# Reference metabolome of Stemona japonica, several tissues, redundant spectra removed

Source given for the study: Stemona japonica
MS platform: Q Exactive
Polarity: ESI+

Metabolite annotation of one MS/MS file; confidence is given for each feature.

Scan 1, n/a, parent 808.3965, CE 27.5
67.0551:38[C5H7+] 81.0706:57[C6H9+] 85.0291:66[C4H5O2+] 93.0704:83[C7H9+] 95.0861:57[C7H11+] 105.0703:65[C8H9+] 107.0860:56[C8H11+] 109.1016:99[C8H13+] 115.0393:59[C5H7O3+] 119.0859:59[C9H11+] 121.1015:58[C9H13+] 135.1169:56[C10H15+] 147.1169:69[C11H15+] 203.1795:100[C15H23+]
Call: Likely formula C37H58O18 ([M+NH4]+, ion C37H62NO18+). (p = 0.81)

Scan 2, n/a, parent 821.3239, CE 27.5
136.0756:5[C8H10NO+] 166.0863:7[C9H12NO2+] 172.0394:29[C10H6NO2+] 198.0914:18[C13H12NO+] 204.0656:45[C11H10NO3+] 215.1180:17[C13H15N2O+] 226.0866:5[C14H12NO2+] 243.1128:84[C14H15N2O2+] 255.1127:6[C15H15N2O2+] 285.1233:78[C16H17N2O3+] 301.1181:6[C16H17N2O4+] 303.1338:100[C16H19N2O4+] 357.1445:11[C19H21N2O5+] 627.2448:20
Call: Likely formula C41H48N4O14 ([M+H]+, ion C41H49N4O14+). Likely class: Tetrapyrroles and derivatives. (p = 0.95)

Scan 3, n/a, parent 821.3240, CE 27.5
136.0758:7[C8H10NO+] 166.0865:9[C9H12NO2+] 172.0393:31[C10H6NO2+] 198.0914:19[C13H12NO+] 204.0656:43[C11H10NO3+] 215.1180:18[C13H15N2O+] 243.1128:88[C14H15N2O2+] 255.1129:9[C15H15N2O2+] 285.1233:76[C16H17N2O3+] 301.1182:8[C16H17N2O4+] 303.1338:100[C16H19N2O4+] 357.1447:10[C19H21N2O5+] 627.2448:14 641.2605:11[C35H37N4O8+]
Call: Likely formula C41H48N4O14 ([M+H]+, ion C41H49N4O14+). (p = 0.95)

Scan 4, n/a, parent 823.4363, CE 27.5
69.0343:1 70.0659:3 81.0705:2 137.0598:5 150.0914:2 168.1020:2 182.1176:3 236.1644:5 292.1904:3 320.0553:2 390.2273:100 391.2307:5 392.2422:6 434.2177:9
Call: No annotation.

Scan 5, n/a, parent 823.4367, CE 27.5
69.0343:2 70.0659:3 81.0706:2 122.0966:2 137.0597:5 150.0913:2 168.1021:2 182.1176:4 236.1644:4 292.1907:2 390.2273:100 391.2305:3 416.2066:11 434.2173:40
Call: No annotation.

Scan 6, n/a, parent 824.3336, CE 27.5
103.0547:11[C8H7+] 121.0651:13[C8H9O+] 149.0598:21[C9H9O2+] 163.0753:12[C10H11O2+] 167.0704:31[C9H11O3+] 177.0548:14[C10H9O3+] 181.0496:35[C9H9O4+] 181.0856:12[C10H13O3+] 191.0703:46[C11H11O3+] 209.0808:100[C11H13O4+] 263.0917:14[C14H15O5+] 374.2325:37[C22H32NO4+] 375.2359:23 417.1546:17[C22H25O8+]
Call: Ion formula C39H54NO18+; adduct and structure open. Likely class: Lignan glycosides. (p = 0.99)

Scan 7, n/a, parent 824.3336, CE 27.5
103.0547:11[C8H7+] 121.0651:13[C8H9O+] 149.0598:21[C9H9O2+] 163.0753:12[C10H11O2+] 167.0704:31[C9H11O3+] 177.0548:14[C10H9O3+] 181.0496:35[C9H9O4+] 181.0856:12[C10H13O3+] 191.0703:46[C11H11O3+] 209.0808:100[C11H13O4+] 263.0917:14[C14H15O5+] 374.2325:37[C22H32NO4+] 375.2359:23 417.1546:17[C22H25O8+]
Call: Ion formula C39H54NO18+; adduct and structure open. Likely class: Lignan glycosides. (p = 0.99)

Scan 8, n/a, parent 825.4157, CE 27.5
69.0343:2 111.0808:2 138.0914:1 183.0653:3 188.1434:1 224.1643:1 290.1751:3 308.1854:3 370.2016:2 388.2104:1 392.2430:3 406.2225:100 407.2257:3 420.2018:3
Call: Not annotated.

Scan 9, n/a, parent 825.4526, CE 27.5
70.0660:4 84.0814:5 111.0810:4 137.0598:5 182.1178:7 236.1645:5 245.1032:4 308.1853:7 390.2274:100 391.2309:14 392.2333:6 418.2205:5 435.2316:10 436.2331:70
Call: Unknown.

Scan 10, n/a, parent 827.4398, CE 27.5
61.0293:3[C2H5O2+] 67.0551:3[C5H7+] 73.0292:3[C3H5O2+] 79.0550:3[C6H7+] 81.0342:4[C5H5O+] 81.0706:4[C6H9+] 85.0290:4[C4H5O2+] 91.0548:3[C7H7+] 97.0653:3[C6H9O+] 105.0704:3[C8H9+] 349.1982:6[C18H30NaO5+] 501.2307:12[C22H38NaO11+] 567.2773:7[C27H44NaO11+] 827.4395:100[C40H68NaO16+ precursor]
Call: Likely formula C40H68O16 ([M+Na]+, ion C40H68NaO16+). (p = 0.92)

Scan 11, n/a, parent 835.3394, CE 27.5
122.0602:7[C7H8NO+] 144.0443:7[C9H6NO+] 166.0863:8[C9H12NO2+] 172.0392:49[C10H6NO2+] 190.0497:10[C10H8NO3+] 204.0655:84[C11H10NO3+] 242.1046:11[C14H14N2O2+•] 256.1204:8 257.1282:9[C15H17N2O2+] 317.1494:100[C17H21N2O4+] 325.1179:13[C18H17N2O4+] 357.1442:26[C19H21N2O5+] 487.1707:9[C24H27N2O9+] 641.2600:12
Call: Likely formula C42H50N4O14 ([M+H]+, ion C42H51N4O14+). Likely class: Tetrapyrroles and derivatives. (p = 0.91)

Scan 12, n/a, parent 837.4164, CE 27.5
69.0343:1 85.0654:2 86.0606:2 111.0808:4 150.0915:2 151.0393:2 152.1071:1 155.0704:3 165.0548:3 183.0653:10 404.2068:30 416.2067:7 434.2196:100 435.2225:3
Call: Unknown.

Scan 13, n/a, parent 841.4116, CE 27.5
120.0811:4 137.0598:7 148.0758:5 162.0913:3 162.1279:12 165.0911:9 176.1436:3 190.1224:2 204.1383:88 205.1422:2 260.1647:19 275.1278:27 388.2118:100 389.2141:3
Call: No annotation.

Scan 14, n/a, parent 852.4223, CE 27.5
79.0549:14[C6H7+] 81.0342:31[C5H5O+] 81.0706:15[C6H9+] 83.0862:13[C6H11+] 85.0291:14[C4H5O2+] 91.0548:14[C7H7+] 93.0704:14[C7H9+] 95.0497:13[C6H7O+] 193.1224:17[C12H17O2+] 211.1328:26[C12H19O3+] 283.1538:33[C15H23O5+] 285.1696:23[C15H25O5+] 475.2687:17[C27H39O7+] 493.2795:100[C27H41O8+]
Call: Likely formula C39H62O19 ([M+NH4]+, ion C39H66NO19+). (p = 0.94)

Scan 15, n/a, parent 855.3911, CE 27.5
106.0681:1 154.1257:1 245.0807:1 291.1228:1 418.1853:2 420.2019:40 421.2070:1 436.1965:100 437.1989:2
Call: Unassigned.

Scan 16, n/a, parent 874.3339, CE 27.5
85.0290:41[C4H5O2+] 97.0289:20[C5H5O2+] 115.0393:24[C5H7O3+] 127.0391:22[C6H7O3+] 145.0496:21[C6H9O4+] 145.0647:34[C10H9O+] 167.0703:45[C9H11O3+] 173.0598:65[C11H9O2+] 190.0624:35[C11H10O3+•] 205.0859:100[C12H13O3+] 217.0859:44[C13H13O3+] 235.0964:34[C13H15O4+] 265.1071:76[C14H17O5+] 401.1595:30[C22H25O7+]
Call: Likely formula C39H52O21 ([M+NH4]+, ion C39H56NO21+). Likely class: Lignan glycosides. (p = 0.99)

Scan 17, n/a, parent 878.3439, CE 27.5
85.0290:20[C4H5O2+] 103.0395:22[C4H7O3+] 103.0546:17[C8H7+] 115.0393:17[C5H7O3+] 131.0493:36[C9H7O+] 137.0598:77[C8H9O2+] 151.0391:71[C8H7O3+] 163.0755:28[C10H11O2+] 175.0751:14[C11H11O2+] 181.0495:20[C9H9O4+] 191.0703:100[C11H11O3+] 233.0806:19[C13H13O4+] 263.0916:17[C14H15O5+] 387.1437:67[C21H23O7+]
Call: Likely formula C42H52O19 ([M+NH4]+, ion C42H56NO19+). (p = 0.95)

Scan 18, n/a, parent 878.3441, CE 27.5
85.0291:22[C4H5O2+] 103.0395:27[C4H7O3+] 103.0546:20[C8H7+] 115.0393:19[C5H7O3+] 131.0493:40[C9H7O+] 137.0598:85[C8H9O2+] 151.0391:76[C8H7O3+] 163.0755:31[C10H11O2+] 175.0756:15[C11H11O2+] 181.0496:20[C9H9O4+] 191.0704:100[C11H11O3+] 233.0808:23[C13H13O4+] 257.0807:16[C15H13O4+] 387.1437:58[C21H23O7+]
Call: Likely formula C42H52O19 ([M+NH4]+, ion C42H56NO19+). (p = 0.95)

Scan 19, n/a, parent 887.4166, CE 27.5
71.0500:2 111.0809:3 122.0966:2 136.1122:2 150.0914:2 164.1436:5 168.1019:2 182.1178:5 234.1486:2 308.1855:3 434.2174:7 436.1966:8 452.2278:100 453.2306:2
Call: Not annotated.

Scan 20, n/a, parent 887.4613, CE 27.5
155.0685:1[C6H12NaO3+] 269.1361:10[C12H22NaO5+] 341.1573:1[C15H26NaO7+] 383.2043:13[C18H32NaO7+] 425.2155:1[C20H34NaO8+] 453.2119:1[C23H33O9+] 455.2252:10[C21H36NaO9+] 509.2396:1[C26H37O10+] 527.2449:2[C24H40NaO11+] 641.3152:2 659.3256:1 755.3793:1 773.3934:2 887.4612:100[C42H72NaO18+ precursor]
Call: Ion formula C42H72NaO18+; adduct and structure open. Likely class: Peptidomimetics. (p = 0.98)

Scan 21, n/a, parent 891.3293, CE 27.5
166.0864:23[C9H12NO2+] 172.0393:27[C10H6NO2+] 190.0498:18[C10H8NO3+] 204.0656:49[C11H10NO3+] 325.1183:17[C18H17N2O4+] 357.1448:23[C19H21N2O5+] 398.1499:22[C24H20N3O3+] 399.1579:32 416.1600:19[C24H22N3O4+] 458.1712:34[C26H24N3O5+] 573.1713:19[C27H29N2O12+] 611.2501:100 643.2750:16 859.3022:47[C43H47N4O15+]
Call: C44H50N4O16, seen as [M+H]+. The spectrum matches Ep-PxB-4, C=CC1=C(C)C(=Cc2[nH]c(C3c4[nH]c(Cc5[nH]c(C=O)c(C)c5CCOC5OC(COC(=O)CC(=O)O)C(O)C(O)C5O)c(C)c4C(=O)C3C(=O)OC)c(CCC(=O)O)c2C)NC1=O (MSI level 2). Regioisomers cannot be ruled out by MS2.

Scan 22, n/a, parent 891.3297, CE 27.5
166.0865:24[C9H12NO2+] 172.0395:27[C10H6NO2+] 190.0498:17[C10H8NO3+] 204.0656:42[C11H10NO3+] 227.1178:14[C14H15N2O+] 325.1182:14[C18H17N2O4+] 357.1449:22[C19H21N2O5+] 398.1501:21[C24H20N3O3+] 399.1581:30 416.1606:18[C24H22N3O4+] 458.1712:33[C26H24N3O5+] 573.1713:22[C27H29N2O12+] 611.2501:100 859.3030:46[C43H47N4O15+]
Call: [M+H]+ of C44H50N4O16. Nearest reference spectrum Ep-PxB-4, C=CC1=C(C)C(=Cc2[nH]c(C3c4[nH]c(Cc5[nH]c(C=O)c(C)c5CCOC5OC(COC(=O)CC(=O)O)C(O)C(O)C5O)c(C)c4C(=O)C3C(=O)OC)c(CCC(=O)O)c2C)NC1=O; the fit is partial, so an isomer is as likely.

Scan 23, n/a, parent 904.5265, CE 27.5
67.0551:36[C5H7+] 79.0549:31[C6H7+] 81.0342:40[C5H5O+] 81.0706:40[C6H9+] 85.0291:24[C4H5O2+] 91.0548:28[C7H7+] 93.0704:30[C7H9+] 95.0497:20[C6H7O+] 95.0861:27[C7H11+] 193.1225:31[C12H17O2+] 211.1329:54[C12H19O3+] 285.1696:69[C15H25O5+] 335.2581:62[C21H35O3+] 545.3839:100[C33H53O6+]
Call: Likely formula C45H74O17 ([M+NH4]+, ion C45H78NO17+). (p = 0.97)

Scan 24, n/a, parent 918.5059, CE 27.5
67.0551:44[C5H7+] 79.0549:30[C6H7+] 81.0706:48[C6H9+] 91.0548:31[C7H7+] 93.0705:40[C7H9+] 95.0861:30[C7H11+] 105.0703:23[C8H9+] 107.0860:21[C8H11+] 109.1016:21[C8H13+] 133.1013:38[C10H13+] 261.2213:22[C18H29O+] 299.1490:96[C15H23O6+] 335.2581:100[C21H35O3+] 559.3632:73[C33H51O7+]
Call: Likely formula C45H72O18 ([M+NH4]+, ion C45H76NO18+). (p = 0.90)

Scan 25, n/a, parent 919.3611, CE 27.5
166.0864:21[C9H12NO2+] 172.0394:20[C10H6NO2+] 190.0498:20[C10H8NO3+] 204.0656:35[C11H10NO3+] 325.1183:15[C18H17N2O4+] 357.1446:19[C19H21N2O5+] 398.1501:21[C24H20N3O3+] 399.1578:30 416.1601:16[C24H22N3O4+] 458.1711:29[C26H24N3O5+] 601.2026:18[C29H33N2O12+] 611.2499:100 643.2761:20 887.3341:48[C45H51N4O15+]
Call: Level 3: related to the [M+H]+ ion of Ep-PxB-4, C=CC1=C(C)C(=Cc2[nH]c(C3c4[nH]c(Cc5[nH]c(C=O)c(C)c5CCOC5OC(COC(=O)CC(=O)O)C(O)C(O)C5O)c(C)c4C(=O)C3C(=O)OC)c(CCC(=O)O)c2C)NC1=O, with +C2H4 (+28.0313 Da). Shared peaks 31, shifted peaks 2. Formula C46H54N4O16, [M+H]+. The link is tentative.

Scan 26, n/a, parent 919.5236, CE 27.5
69.0344:2[C4H5O+] 73.0292:3[C3H5O2+] 81.0341:2[C5H5O+] 85.0290:4[C4H5O2+] 91.0395:3[C3H7O3+] 97.0289:4[C5H5O2+] 283.1515:3[C13H24NaO5+] 405.1367:5[C15H26NaO11+] 497.3089:4[C25H46NaO8+] 501.2307:9[C22H38NaO11+] 659.3616:6 663.2830:9[C28H48NaO16+] 757.4685:3[C38H70NaO13+] 919.5231:100[C44H80NaO18+ precursor]
Call: Likely formula C44H80O18 ([M+Na]+, ion C44H80NaO18+). Likely class: Saccharolipids. (p = 0.93)

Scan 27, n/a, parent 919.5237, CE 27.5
69.0343:2[C4H5O+] 73.0292:3[C3H5O2+] 81.0342:2[C5H5O+] 85.0291:4[C4H5O2+] 91.0396:3[C3H7O3+] 97.0290:4[C5H5O2+] 283.1517:2[C13H24NaO5+] 405.1366:5[C15H26NaO11+] 497.3083:4[C25H46NaO8+] 501.2306:8[C22H38NaO11+] 659.3609:5[C31H56NaO13+] 663.2841:8[C28H48NaO16+] 757.4702:3[C38H70NaO13+] 919.5229:100[C44H80NaO18+ precursor]
Call: Likely formula C44H80O18 ([M+Na]+, ion C44H80NaO18+). Likely class: Saccharolipids. (p = 0.93)

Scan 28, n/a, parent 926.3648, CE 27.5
103.0547:15[C8H7+] 131.0493:24[C9H7O+] 137.0598:59[C8H9O2+] 151.0391:65[C8H7O3+] 153.0547:26[C8H9O3+] 163.0754:23[C10H11O2+] 167.0704:24[C9H11O3+] 181.0495:25[C9H9O4+] 191.0703:90[C11H11O3+] 263.0916:17[C14H15O5+] 307.0964:22[C19H15O4+] 339.1227:39[C20H19O5+] 369.1331:21[C21H21O6+] 387.1436:100[C21H23O7+]
Call: Likely formula C43H56O21 ([M+NH4]+, ion C43H60NO21+). (p = 0.98)

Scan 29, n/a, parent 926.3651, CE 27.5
131.0492:27[C9H7O+] 137.0597:65[C8H9O2+] 151.0391:77[C8H7O3+] 153.0546:36[C8H9O3+] 163.0754:27[C10H11O2+] 167.0704:26[C9H11O3+] 175.0752:17[C11H11O2+] 181.0496:29[C9H9O4+] 191.0703:96[C11H11O3+] 263.0915:19[C14H15O5+] 307.0962:31[C19H15O4+] 339.1227:62[C20H19O5+] 369.1332:27[C21H21O6+] 387.1436:100[C21H23O7+]
Call: Likely formula C43H56O21 ([M+NH4]+, ion C43H60NO21+). (p = 0.98)

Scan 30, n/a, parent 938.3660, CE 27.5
103.0547:9[C8H7+] 106.0418:10 121.0651:13[C8H9O+] 149.0598:23[C9H9O2+] 163.0755:9[C10H11O2+] 167.0704:34[C9H11O3+] 177.0547:14[C10H9O3+] 181.0496:32[C9H9O4+] 181.0856:13[C10H13O3+] 191.0703:36[C11H11O3+] 209.0809:100[C11H13O4+] 263.0915:13[C14H15O5+] 388.2114:9[C22H30NO5+] 417.1546:18[C22H25O8+]
Call: Likely formula C44H56O21 ([M+NH4]+, ion C44H60NO21+). (p = 0.94)

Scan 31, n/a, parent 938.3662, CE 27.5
103.0547:9[C8H7+] 106.0418:9 121.0651:14[C8H9O+] 131.0494:8[C9H7O+] 149.0599:24[C9H9O2+] 163.0755:9[C10H11O2+] 167.0704:32[C9H11O3+] 177.0548:15[C10H9O3+] 181.0497:33[C9H9O4+] 181.0858:15[C10H13O3+] 191.0703:39[C11H11O3+] 209.0809:100[C11H13O4+] 263.0917:11[C14H15O5+] 417.1545:19[C22H25O8+]
Call: Likely formula C44H56O21 ([M+NH4]+, ion C44H60NO21+). (p = 0.94)

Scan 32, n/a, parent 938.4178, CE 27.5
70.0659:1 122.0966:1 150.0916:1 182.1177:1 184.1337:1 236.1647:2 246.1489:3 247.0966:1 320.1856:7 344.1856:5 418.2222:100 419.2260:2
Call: Unknown.

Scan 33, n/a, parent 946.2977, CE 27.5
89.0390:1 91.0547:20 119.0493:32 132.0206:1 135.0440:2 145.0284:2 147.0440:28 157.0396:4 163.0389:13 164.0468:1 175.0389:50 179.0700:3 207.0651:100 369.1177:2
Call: Not annotated.

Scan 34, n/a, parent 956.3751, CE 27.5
103.0546:18[C8H7+] 131.0492:25[C9H7O+] 137.0598:29[C8H9O2+] 149.0598:21[C9H9O2+] 151.0391:33[C8H7O3+] 163.0755:23[C10H11O2+] 167.0704:47[C9H11O3+] 181.0496:60[C9H9O4+] 191.0703:100[C11H11O3+] 209.0808:85[C11H13O4+] 263.0917:28[C14H15O5+] 339.1227:16[C20H19O5+] 387.1438:33[C21H23O7+] 417.1544:47[C22H25O8+]
Call: Likely formula C44H58O22 ([M+NH4]+, ion C44H62NO22+). Likely class: Lignan glycosides. (p = 0.97)

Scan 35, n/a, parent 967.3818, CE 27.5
172.0393:22[C10H6NO2+] 190.0499:20[C10H8NO3+] 204.0656:42[C11H10NO3+] 269.1286:18[C16H17N2O2+] 325.1181:21[C18H17N2O4+] 357.1446:24[C19H21N2O5+] 398.1498:21[C24H20N3O3+] 399.1578:32 416.1604:19[C24H22N3O4+] 458.1713:32[C26H24N3O5+] 611.2499:100 643.2759:49[C35H39N4O8+] 773.3024:65 805.3289:21[C41H49N4O13+]
Call: Likely formula C47H58N4O18 ([M+H]+, ion C47H59N4O18+). Likely class: Tetrapyrroles and derivatives. (p = 0.99)

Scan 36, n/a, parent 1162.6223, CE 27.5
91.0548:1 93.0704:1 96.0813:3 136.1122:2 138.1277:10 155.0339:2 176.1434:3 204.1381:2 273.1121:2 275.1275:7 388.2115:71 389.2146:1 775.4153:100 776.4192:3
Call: No confident match or formula.
